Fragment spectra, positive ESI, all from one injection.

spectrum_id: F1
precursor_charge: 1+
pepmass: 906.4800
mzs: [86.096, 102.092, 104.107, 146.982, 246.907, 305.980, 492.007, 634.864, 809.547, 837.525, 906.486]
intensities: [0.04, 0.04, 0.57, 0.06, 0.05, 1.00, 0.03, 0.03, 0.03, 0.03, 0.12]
Not annotated. Retention 19.3 min.

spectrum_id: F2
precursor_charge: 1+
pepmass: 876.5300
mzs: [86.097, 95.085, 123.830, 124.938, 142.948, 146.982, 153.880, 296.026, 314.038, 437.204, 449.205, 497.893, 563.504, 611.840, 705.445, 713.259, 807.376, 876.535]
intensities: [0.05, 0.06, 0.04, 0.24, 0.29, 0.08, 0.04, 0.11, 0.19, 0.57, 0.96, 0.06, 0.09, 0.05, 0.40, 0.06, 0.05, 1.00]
Not annotated. Retention 19.7 min.

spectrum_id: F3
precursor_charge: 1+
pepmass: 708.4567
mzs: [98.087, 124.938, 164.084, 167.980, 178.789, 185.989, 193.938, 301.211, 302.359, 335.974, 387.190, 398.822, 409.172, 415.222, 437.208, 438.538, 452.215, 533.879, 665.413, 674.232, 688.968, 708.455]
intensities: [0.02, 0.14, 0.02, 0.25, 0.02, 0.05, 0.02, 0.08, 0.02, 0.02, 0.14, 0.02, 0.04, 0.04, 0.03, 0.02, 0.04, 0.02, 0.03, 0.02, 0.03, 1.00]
Unknown. Retention 19.8 min.

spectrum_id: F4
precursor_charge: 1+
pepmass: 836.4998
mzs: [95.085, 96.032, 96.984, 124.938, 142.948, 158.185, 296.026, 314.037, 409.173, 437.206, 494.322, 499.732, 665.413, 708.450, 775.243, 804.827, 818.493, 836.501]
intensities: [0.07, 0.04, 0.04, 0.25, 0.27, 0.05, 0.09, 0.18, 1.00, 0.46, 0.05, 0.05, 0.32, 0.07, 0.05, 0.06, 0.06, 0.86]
No confident match or formula. Retention 20.1 min.

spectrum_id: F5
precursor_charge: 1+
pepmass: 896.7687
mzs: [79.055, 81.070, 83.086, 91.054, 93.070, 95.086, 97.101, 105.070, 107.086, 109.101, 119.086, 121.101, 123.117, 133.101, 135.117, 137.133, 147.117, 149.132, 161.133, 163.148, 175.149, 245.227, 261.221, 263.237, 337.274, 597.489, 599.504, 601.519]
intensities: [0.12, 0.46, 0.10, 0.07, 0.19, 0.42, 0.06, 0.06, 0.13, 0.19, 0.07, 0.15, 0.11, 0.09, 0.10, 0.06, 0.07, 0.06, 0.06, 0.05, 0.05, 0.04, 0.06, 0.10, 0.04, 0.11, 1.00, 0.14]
ion: ["C6H7+", "C6H9+", "C6H11+", "C7H7+", "C7H9+", "C7H11+", "C7H13+", "C8H9+", "C8H11+", "C8H13+", "C9H11+", "C9H13+", "C9H15+", "C10H13+", "C10H15+", "C10H17+", "C11H15+", "C11H17+", "C12H17+", "C12H19+", "C13H19+", "C18H29+", "C18H29O+", "C18H31O+", "C21H37O3+", "C39H65O4+", "C39H67O4+", "C39H69O4+"]
Lipid: TG 54:6 (C57H98O6, [M+NH4]+). Only the total of carbons and double bonds is known. Retention 20.6 min.

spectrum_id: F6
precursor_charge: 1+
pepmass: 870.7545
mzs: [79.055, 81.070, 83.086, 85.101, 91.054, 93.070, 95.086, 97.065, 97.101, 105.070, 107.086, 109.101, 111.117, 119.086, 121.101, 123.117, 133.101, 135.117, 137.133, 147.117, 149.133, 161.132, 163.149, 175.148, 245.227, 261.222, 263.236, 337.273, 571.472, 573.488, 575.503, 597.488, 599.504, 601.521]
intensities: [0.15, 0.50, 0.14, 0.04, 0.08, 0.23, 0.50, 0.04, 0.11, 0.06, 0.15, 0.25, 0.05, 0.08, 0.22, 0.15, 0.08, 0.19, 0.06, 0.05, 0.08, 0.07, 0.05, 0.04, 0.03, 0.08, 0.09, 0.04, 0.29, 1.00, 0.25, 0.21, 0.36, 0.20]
ion: ["C6H7+", "C6H9+", "C6H11+", null, "C7H7+", "C7H9+", "C7H11+", null, "C7H13+", "C8H9+", "C8H11+", "C8H13+", "C8H15+", "C9H11+", "C9H13+", "C9H15+", "C10H13+", "C10H15+", "C10H17+", "C11H15+", "C11H17+", "C12H17+", "C12H19+", "C13H19+", null, "C18H29O+", "C18H31O+", "C21H37O3+", "C37H63O4+", "C37H65O4+", "C37H67O4+", "C39H65O4+", "C39H67O4+", "C39H69O4+"]
[M+NH4]+ of TG 52:5, C55H96O6 (rule-based lipid annotation). Only the total of carbons and double bonds is known. Retention 21.6 min.

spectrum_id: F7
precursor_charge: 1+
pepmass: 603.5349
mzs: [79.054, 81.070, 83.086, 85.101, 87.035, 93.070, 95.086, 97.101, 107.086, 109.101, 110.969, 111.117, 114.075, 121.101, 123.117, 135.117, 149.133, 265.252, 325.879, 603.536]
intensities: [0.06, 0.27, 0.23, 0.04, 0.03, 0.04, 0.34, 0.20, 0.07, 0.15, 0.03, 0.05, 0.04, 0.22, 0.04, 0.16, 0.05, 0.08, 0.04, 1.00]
ion: ["C6H7+", "C6H9+", "C6H11+", "C6H13+", null, "C7H9+", "C7H11+", "C7H13+", "C8H11+", "C8H13+", null, "C8H15+", null, "C9H13+", "C9H15+", "C10H15+", "C11H17+", "C18H33O+", null, "C39H71O4+ precursor"]
The ion is C39H71O4+. Class: Glycerolipids. Retention 22.4 min.

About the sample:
Organism: Serratia plymuthica
Instrument: Q-Exactive
Preparation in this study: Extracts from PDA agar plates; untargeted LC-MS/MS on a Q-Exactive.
Treatment: monoculture
Medium: PDA agar
Data set: Fusarium - Serratia Interaction
Repository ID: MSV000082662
